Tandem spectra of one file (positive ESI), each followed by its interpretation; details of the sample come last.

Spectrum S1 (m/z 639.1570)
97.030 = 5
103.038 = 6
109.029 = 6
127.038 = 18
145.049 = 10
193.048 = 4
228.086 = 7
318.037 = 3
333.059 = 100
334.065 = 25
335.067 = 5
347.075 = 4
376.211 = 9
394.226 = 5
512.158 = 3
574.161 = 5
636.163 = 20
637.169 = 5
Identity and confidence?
Level 3: related to the [M+H]+ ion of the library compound, CC(O)(CC(=O)O)CC(=O)OCC1OC(Oc2c(-c3ccc(O)cc3)oc3cc(O)cc(O)c3c2=O)C(O)C(O)C1O, with +CH2O2 (+46.0055 Da). 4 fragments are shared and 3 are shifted. That gives C28H30O17 ([M+H]+). The link is tentative. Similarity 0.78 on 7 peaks. It comes off at 236 s.
Peaks:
103.038 C4H7O3+
109.029 C6H5O2+
127.038 C6H7O3+
145.049 C6H9O4+
333.059 C16H13O8+

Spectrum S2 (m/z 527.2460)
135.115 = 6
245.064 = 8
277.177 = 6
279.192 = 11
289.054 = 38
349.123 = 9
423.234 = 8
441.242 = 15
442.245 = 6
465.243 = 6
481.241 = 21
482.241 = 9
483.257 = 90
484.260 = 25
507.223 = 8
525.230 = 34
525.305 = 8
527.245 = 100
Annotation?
Likely formula C24H40O11 ([M+Na]+, ion C24H40NaO11+). Class: Prenol lipids. Estimated probability 0.96. It comes off at 274 s.
Peaks:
279.192 C15H28NaO3+
349.123 C16H22NaO7+ (C8H18O4 lost)
441.242 C21H38NaO8+ (C3H2O3 lost)
465.243 C23H38NaO8+ (CH2O3 lost)
481.241 C23H38NaO9+ (CH2O2 lost)
483.257 C23H40NaO9+ (CO2 lost)
527.245 precursor

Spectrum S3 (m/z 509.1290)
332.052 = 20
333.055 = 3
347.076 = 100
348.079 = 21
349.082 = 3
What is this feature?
Likely formula C23H24O13 ([M+H]+, ion C23H25O13+). Class: Flavonoids. Estimated probability 0.98. It comes off at 240 s.
Peaks:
347.076 C17H15O8+ (C6H10O5 lost)

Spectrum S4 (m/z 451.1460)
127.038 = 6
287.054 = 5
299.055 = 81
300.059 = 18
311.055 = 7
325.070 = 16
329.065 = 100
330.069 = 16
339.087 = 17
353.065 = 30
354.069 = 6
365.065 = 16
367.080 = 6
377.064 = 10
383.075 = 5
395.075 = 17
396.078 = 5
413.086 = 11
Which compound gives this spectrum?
No annotation. It comes off at 212 s.

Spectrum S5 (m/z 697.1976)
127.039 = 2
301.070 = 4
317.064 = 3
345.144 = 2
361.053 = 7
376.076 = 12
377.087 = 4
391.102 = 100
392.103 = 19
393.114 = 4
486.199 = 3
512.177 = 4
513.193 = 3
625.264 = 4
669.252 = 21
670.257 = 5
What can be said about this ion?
Likely formula C31H36O18 ([M+H]+, ion C31H37O18+). Estimated probability 0.92. It comes off at 258 s.
Peaks:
361.053 C17H13O9+
377.087 C18H17O9+
391.102 C19H19O9+
393.114 C19H21O9+
Possible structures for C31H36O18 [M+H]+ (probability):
0.26 COc1cc(-c2oc3c(OC)c(O)c(OC)c(OC)c3c(=O)c2OC2OC(COC(=O)CC(C)(O)CC(=O)O)C(O)C(O)C2O)ccc1O
0.74 something else

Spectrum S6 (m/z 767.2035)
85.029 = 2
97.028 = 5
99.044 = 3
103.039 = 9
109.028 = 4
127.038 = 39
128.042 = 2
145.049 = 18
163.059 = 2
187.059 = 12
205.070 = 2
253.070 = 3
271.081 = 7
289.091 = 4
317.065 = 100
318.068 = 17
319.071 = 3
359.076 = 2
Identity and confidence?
Composition C34H39O20+; not identified further. Estimated probability 0.98. It comes off at 264 s.
Peaks:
97.028 C5H5O2+
103.039 C4H7O3+
109.028 C6H5O2+
127.038 C6H7O3+
145.049 C6H9O4+
187.059 C8H11O5+
271.081 C12H15O7+
317.065 C16H13O7+

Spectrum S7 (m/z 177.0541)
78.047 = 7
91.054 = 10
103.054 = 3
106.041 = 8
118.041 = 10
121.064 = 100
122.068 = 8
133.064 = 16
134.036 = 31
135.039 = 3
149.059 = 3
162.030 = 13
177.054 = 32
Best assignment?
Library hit: herniarin; C10H8O3; [M+H]+; COc1ccc2ccc(=O)oc2c1. (Coumarins and derivatives). It comes off at 267 s.
Peaks:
91.054 C7H7+ (C3H2O3 lost)
103.054 C8H7+ (C2H2O3 lost)
121.064 C8H9O+ (C2O2 lost)
133.064 C9H9O+ (CO2 lost)
149.059 C9H9O2+ (CO lost)
177.054 precursor

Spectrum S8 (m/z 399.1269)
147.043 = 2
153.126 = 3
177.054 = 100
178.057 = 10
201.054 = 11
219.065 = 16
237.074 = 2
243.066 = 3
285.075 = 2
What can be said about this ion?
Likely formula C18H22O10 ([M+H]+, ion C18H23O10+). Class: Organooxygen compounds. Estimated probability 0.98. It comes off at 229 s.
Peaks:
177.054 C10H9O3+
201.054 C12H9O3+ (C6H14O7 lost)
219.065 C12H11O4+ (C6H12O6 lost)
Possible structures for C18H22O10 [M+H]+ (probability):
0.07 Picraquassioside A, COc1c(CCC(=O)O)c(OC2OC(CO)C(O)C(O)C2O)cc2occc12
0.04 COc1cc2occc2c(OC2OC(CO)C(O)C(O)C2O)c1CCC(=O)O
0.89 something else

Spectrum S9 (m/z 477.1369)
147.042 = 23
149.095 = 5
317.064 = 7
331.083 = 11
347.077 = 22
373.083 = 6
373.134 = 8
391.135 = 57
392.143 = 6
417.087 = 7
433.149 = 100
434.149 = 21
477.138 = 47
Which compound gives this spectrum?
Likely formula C21H26O11 ([M+Na]+, ion C21H26NaO11+). Estimated probability 0.94. It comes off at 254 s.
Peaks:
147.042 C7H8NaO2+
149.095 C10H13O+
347.077 C17H15O8+ (C4H11NaO3 lost)
391.135 C18H24NaO8+ (C3H2O3 lost)
433.149 C20H26NaO9+ (CO2 lost)
477.138 precursor

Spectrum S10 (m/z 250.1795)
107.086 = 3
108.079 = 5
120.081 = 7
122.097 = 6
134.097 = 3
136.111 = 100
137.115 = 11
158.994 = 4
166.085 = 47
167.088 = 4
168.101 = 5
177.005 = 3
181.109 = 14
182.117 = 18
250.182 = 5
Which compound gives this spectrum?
Likely formula C15H23NO2 ([M+H]+, ion C15H24NO2+). Class: Carboxylic acids and derivatives. Estimated probability 0.95. It comes off at 249 s.
Peaks:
120.081 C8H10N+ (C7H14O2 lost)
122.097 C8H12N+ (C7H12O2 lost)
136.111 C9H14N+ (C6H10O2 lost)
166.085 C9H12NO2+ (C6H12 lost)
168.101 C9H14NO2+ (C6H10 lost)
182.117 C10H16NO2+ (C5H8 lost)
250.182 precursor

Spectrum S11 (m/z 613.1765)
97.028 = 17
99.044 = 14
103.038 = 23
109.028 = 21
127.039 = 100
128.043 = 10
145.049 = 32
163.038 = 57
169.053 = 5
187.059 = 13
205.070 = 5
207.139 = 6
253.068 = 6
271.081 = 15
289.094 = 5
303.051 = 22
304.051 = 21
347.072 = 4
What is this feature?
Composition C27H33O16+; not identified further. Estimated probability 0.97. It comes off at 237 s.
Peaks:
97.028 C5H5O2+
99.044 C5H7O2+
103.038 C4H7O3+
109.028 C6H5O2+
127.039 C6H7O3+
145.049 C6H9O4+
163.038 C9H7O3+
187.059 C8H11O5+
205.070 C8H13O6+
253.068 C12H13O6+
271.081 C12H15O7+
303.051 C15H11O7+
347.072 C17H15O8+

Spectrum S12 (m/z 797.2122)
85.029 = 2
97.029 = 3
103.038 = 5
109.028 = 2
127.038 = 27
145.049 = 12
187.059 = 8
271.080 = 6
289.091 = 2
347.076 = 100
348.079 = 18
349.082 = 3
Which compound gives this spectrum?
Composition C35H41O21+; not identified further. Estimated probability 0.99. It comes off at 260 s.
Peaks:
103.038 C4H7O3+
127.038 C6H7O3+
145.049 C6H9O4+
187.059 C8H11O5+
271.080 C12H15O7+
347.076 C17H15O8+

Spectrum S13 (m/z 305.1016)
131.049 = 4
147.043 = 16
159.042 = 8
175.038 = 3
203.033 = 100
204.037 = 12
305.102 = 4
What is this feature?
C16H16O6, seen as [M+H]+. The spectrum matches Oxypeucedanin, CC(C)(O)C(O)COc1c2ccoc2cc2oc(=O)ccc12 (MSI level 2). Belongs to Phenylpropanoids and polyketides / Coumarins and derivatives. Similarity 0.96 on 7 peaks. It comes off at 272 s.
Peaks:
131.049 C9H7O+ (C7H10O5 lost)
147.043 C9H7O2+ (C7H10O4 lost)
159.042 C10H7O2+ (C6H10O4 lost)
175.038 C10H7O3+ (C6H10O3 lost)
203.033 C11H7O4+ (*Oc1c2ccoc2cc2oc(=O)ccc12)
305.102 precursor

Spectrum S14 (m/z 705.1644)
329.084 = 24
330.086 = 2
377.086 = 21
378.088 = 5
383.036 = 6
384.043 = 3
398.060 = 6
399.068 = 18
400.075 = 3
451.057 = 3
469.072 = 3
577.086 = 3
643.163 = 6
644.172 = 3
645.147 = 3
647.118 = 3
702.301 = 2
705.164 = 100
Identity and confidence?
Likely formula C30H34O18 ([M+Na]+, ion C30H34NaO18+). Estimated probability 0.96. It comes off at 252 s.
Peaks:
451.057 C12H19O18+
643.163 C29H32NaO15+ (CH2O3 lost)
645.147 C30H29O16+ (H5NaO2 lost)
705.164 precursor

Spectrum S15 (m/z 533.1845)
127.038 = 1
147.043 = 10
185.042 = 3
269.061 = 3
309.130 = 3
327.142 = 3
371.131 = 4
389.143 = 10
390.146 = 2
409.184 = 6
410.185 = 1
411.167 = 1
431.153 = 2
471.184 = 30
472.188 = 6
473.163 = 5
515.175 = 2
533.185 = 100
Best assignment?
Likely formula C21H34O14 ([M+Na]+, ion C21H34NaO14+). Estimated probability 0.99. It comes off at 212 s.
Peaks:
147.043 C9H7O2+
185.042 C6H10NaO5+
269.061 C10H14NaO7+
371.131 C15H24NaO9+ (C6H10O5 lost)
409.184 C19H30NaO8+ (C2H4O6 lost)
411.167 C20H27O9+ (CH7NaO5 lost)
471.184 C20H32NaO11+ (CH2O3 lost)
515.175 C21H32NaO13+ (H2O lost)
533.185 precursor

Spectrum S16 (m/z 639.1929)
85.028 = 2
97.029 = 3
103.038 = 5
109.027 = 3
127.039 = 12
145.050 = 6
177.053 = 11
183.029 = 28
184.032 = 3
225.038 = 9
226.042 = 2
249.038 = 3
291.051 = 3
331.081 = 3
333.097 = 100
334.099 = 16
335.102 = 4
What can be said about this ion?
Composition C29H35O16+; not identified further. Class: Flavonoids. Estimated probability 0.98. It comes off at 263 s.
Peaks:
103.038 C4H7O3+
127.039 C6H7O3+
145.050 C6H9O4+
177.053 C10H9O3+
183.029 C8H7O5+
225.038 C10H9O6+
333.097 C17H17O7+

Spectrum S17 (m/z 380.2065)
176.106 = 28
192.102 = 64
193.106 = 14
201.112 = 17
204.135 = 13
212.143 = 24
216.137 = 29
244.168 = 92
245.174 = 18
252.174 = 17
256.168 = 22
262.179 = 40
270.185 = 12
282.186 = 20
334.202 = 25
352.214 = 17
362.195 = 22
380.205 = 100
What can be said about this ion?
Likely formula C20H29NO6 ([M+H]+, ion C20H30NO6+). Estimated probability 0.84. It comes off at 259 s.
Peaks:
176.106 C11H14NO+
192.102 C11H14NO2+ (C9H16O4 lost)
201.112 C10H17O4+ (C10H13NO2 lost)
212.143 C15H18N+ (C5H12O6 lost)
216.137 C14H18NO+ (C6H12O5 lost)
244.168 C16H22NO+ (C4H8O5 lost)
252.174 C18H22N+ (C2H8O6 lost)
256.168 C17H22NO+ (C3H8O5 lost)
262.179 C16H24NO2+ (C4H6O4 lost)
270.185 C18H24NO+ (C2H6O5 lost)
282.186 C19H24NO+ (CH6O5 lost)
334.202 C19H28NO4+ (CH2O2 lost)
362.195 C20H28NO5+ (H2O lost)
380.205 precursor

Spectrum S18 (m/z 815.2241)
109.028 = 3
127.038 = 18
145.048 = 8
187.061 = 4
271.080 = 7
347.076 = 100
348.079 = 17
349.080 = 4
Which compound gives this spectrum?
Composition C35H43O22+; not identified further. Estimated probability 0.97. It comes off at 239 s.
Peaks:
127.038 C6H7O3+
145.048 C6H9O4+
187.061 C8H11O5+
271.080 C12H15O7+
347.076 C17H15O8+

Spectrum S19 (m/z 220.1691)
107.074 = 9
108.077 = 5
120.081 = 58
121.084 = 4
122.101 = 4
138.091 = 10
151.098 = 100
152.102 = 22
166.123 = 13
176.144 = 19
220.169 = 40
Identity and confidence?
Likely formula C14H21NO ([M+H]+, ion C14H22NO+). Estimated probability 0.92. It comes off at 221 s.
Peaks:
120.081 C8H10N+ (C6H12O lost)
138.091 C8H12NO+ (C6H10 lost)
166.123 C10H16NO+ (C4H6 lost)
176.144 C12H18N+ (C2H4O lost)
220.169 precursor

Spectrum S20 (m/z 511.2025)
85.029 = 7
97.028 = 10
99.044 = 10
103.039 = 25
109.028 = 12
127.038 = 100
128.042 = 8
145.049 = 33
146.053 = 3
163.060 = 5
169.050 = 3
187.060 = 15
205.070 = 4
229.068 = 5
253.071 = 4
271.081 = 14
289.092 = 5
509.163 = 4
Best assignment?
Likely formula C21H34O14 ([M+H]+, ion C21H35O14+). Class: Saccharolipids. Estimated probability 0.97. It comes off at 212 s.
Peaks:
85.029 C4H5O2+
97.028 C5H5O2+
99.044 C5H7O2+
103.039 C4H7O3+
109.028 C6H5O2+
127.038 C6H7O3+
145.049 C6H9O4+
163.060 C6H11O5+
187.060 C8H11O5+
229.068 C10H13O6+
271.081 C12H15O7+
289.092 C12H17O8+

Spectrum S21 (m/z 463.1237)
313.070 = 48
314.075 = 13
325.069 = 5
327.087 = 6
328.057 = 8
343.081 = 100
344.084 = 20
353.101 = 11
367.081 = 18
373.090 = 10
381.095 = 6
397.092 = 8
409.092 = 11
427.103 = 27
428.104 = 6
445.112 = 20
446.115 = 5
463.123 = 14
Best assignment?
Composition C22H23O11+; not identified further. Class: Flavonoids. Estimated probability 1.00. It comes off at 232 s.
Peaks:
313.070 C17H13O6+ (C5H10O5 lost)
325.069 C18H13O6+ (C4H10O5 lost)
327.087 C18H15O6+ (C4H8O5 lost)
343.081 C18H15O7+ (C4H8O4 lost)
353.101 C20H17O6+ (C2H6O5 lost)
367.081 C20H15O7+ (C2H8O4 lost)
373.090 C19H17O8+ (C3H6O3 lost)
381.095 C21H17O7+ (CH6O4 lost)
397.092 C21H17O8+ (CH6O3 lost)
409.092 C22H17O8+ (3 H2O lost)
427.103 C22H19O9+ (2 H2O lost)
445.112 C22H21O10+ (H2O lost)
463.123 precursor

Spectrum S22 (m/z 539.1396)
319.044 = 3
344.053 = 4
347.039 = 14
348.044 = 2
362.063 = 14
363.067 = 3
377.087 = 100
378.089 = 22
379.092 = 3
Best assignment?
Likely formula C24H26O14 ([M+H]+, ion C24H27O14+). Class: Flavonoids. Estimated probability 0.98. It comes off at 241 s.
Peaks:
347.039 C16H11O9+ (C8H16O5 lost)
377.087 C18H17O9+ (C6H10O5 lost)
Possible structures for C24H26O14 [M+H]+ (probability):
0.14 COc1cc(-c2oc3c(OC)c(O)c(OC)c(O)c3c(=O)c2OC2OC(CO)C(O)C(O)C2O)ccc1O
0.06 Isolimocitrol 3-glucoside, COc1ccc(-c2oc3c(OC)c(O)c(OC)c(O)c3c(=O)c2OC2OC(CO)C(O)C(O)C2O)cc1O
0.80 something else

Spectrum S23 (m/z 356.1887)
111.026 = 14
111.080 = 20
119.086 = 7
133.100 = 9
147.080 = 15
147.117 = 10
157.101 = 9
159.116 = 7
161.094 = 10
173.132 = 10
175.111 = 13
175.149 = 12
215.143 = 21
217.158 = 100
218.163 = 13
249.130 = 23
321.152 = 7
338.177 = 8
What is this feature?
Composition C18H30NO4S+; not identified further. Estimated probability 0.93. It comes off at 217 s.
Peaks:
111.026 C6H7S+
111.080 C7H11O+
119.086 C9H11+
133.100 C10H13+
147.080 C10H11O+
147.117 C11H15+
157.101 C12H13+ (C6H17NO4S lost)
159.116 C12H15+ (C6H15NO4S lost)
173.132 C13H17+ (C5H13NO4S lost)
175.111 C12H15O+ (C6H15NO3S lost)
215.143 C15H19O+ (C3H11NO3S lost)
217.158 C15H21O+ (C3H9NO3S lost)
249.130 C15H21OS+ (C3H9NO3 lost)
321.152 C18H25O3S+ (H2O + NH3 lost)
338.177 C18H28NO3S+ (H2O lost)

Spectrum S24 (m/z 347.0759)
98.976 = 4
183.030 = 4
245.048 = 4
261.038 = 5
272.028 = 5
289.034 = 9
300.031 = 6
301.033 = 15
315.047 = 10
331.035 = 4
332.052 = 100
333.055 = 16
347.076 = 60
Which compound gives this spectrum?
C17H14O8, seen as [M+H]+. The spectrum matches Limocitrin, COc1cc(-c2oc3c(OC)c(O)cc(O)c3c(=O)c2O)ccc1O (MSI level 2). (Phenylpropanoids and polyketides > Flavonoids). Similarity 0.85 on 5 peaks. Co-elutes with S18, which gives this ion as a fragment: possibly formed in the source. It comes off at 241 s.
Peaks:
289.034 C14H9O7+ (C3H6O lost)
301.033 C15H9O7+ (C2H6O lost)
315.047 C16H11O7+ (CH4O lost)
347.076 precursor

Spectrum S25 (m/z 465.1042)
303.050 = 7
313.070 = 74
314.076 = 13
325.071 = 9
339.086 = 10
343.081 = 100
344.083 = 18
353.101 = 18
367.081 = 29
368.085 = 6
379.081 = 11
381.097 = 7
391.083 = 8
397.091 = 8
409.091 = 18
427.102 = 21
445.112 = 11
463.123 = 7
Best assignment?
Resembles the [M+H]+ spectrum of Isoscoparin (COc1cc(-c2cc(=O)c3c(O)c(C4OC(CO)C(O)C(O)C4O)c(O)cc3o2)ccc1O, m/z 463.1235); the precursor differs by +O -CH2. (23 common, 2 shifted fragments) Formula C21H20O12, [M+H]+. Treat the relationship as a lead only. It comes off at 231 s.
Peaks:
303.050 C15H11O7+ (C6H10O5 lost)
313.070 C17H13O6+ (C4H8O6 lost)
325.071 C18H13O6+ (C3H8O6 lost)
339.086 C19H15O6+ (C2H6O6 lost)
343.081 C18H15O7+ (C3H6O5 lost)
353.101 C20H17O6+ (CH4O6 lost)
367.081 C20H15O7+ (CH6O5 lost)

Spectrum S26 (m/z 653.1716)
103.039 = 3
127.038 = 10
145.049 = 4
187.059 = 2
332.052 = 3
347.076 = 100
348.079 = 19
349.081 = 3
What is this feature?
Composition C29H33O17+; not identified further. Estimated probability 1.00. It comes off at 250 s.
Peaks:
127.038 C6H7O3+
347.076 C17H15O8+

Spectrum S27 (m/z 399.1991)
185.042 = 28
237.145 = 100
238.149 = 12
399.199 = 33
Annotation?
Likely formula C18H32O8 ([M+Na]+, ion C18H32NaO8+). Class: Fatty Acyls. Estimated probability 0.99. It comes off at 271 s.
Peaks:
185.042 C6H10NaO5+
237.145 C12H22NaO3+ (C6H10O5 lost)
399.199 precursor

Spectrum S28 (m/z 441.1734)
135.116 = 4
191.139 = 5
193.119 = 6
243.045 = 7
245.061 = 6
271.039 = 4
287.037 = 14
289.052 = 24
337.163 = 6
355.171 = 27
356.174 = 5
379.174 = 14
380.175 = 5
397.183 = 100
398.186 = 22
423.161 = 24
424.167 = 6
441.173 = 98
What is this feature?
Composition C19H30NaO10+; not identified further. May be an in-source fragment. Estimated probability 1.00. It comes off at 236 s.
Peaks:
135.116 C10H15+
191.139 C11H20NaO+
193.119 C10H18NaO2+
243.045 C8H12NaO7+ (C11H18O3 lost)
245.061 C8H14NaO7+ (C11H16O3 lost)
355.171 C16H28NaO7+ (C3H2O3 lost)
379.174 C18H28NaO7+ (CH2O3 lost)
397.183 C18H30NaO8+ (CO2 lost)
423.161 C19H28NaO9+ (H2O lost)
441.173 precursor

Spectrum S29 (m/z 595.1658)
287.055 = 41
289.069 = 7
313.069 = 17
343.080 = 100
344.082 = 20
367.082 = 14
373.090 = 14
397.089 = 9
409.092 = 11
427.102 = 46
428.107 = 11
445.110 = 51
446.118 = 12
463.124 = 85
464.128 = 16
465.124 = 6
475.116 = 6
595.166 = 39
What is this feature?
Composition C27H31O15+; not identified further. Class: Flavonoids. Estimated probability 1.00. It comes off at 232 s.
Peaks:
287.055 C15H11O6+
289.069 C15H13O6+
313.069 C17H13O6+
343.080 C18H15O7+
367.082 C20H15O7+
373.090 C19H17O8+
397.089 C21H17O8+ (C6H14O7 lost)
427.102 C22H19O9+ (C5H12O6 lost)
445.110 C22H21O10+ (C5H10O5 lost)
463.124 C22H23O11+ (C5H8O4 lost)
465.124 C18H25O14+ (C9H6O lost)
595.166 precursor

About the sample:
Source given for the study: food metagenome
Instrument: maXis
Preparation in this study: Standard ethanol extraction of food; C18 reversed-phase UHPLC, Bruker maXis Impact QTOF, positive polarity LC-MS/MS.
Extract: ethanol
Method: C18 UHPLC, positive mode, maXis Impact
Material: Lemon_peel
Study: GFOP - Food - plate26 fruit/veg mixed
Tags: GFOP, food, fruit, mixed foods
Repository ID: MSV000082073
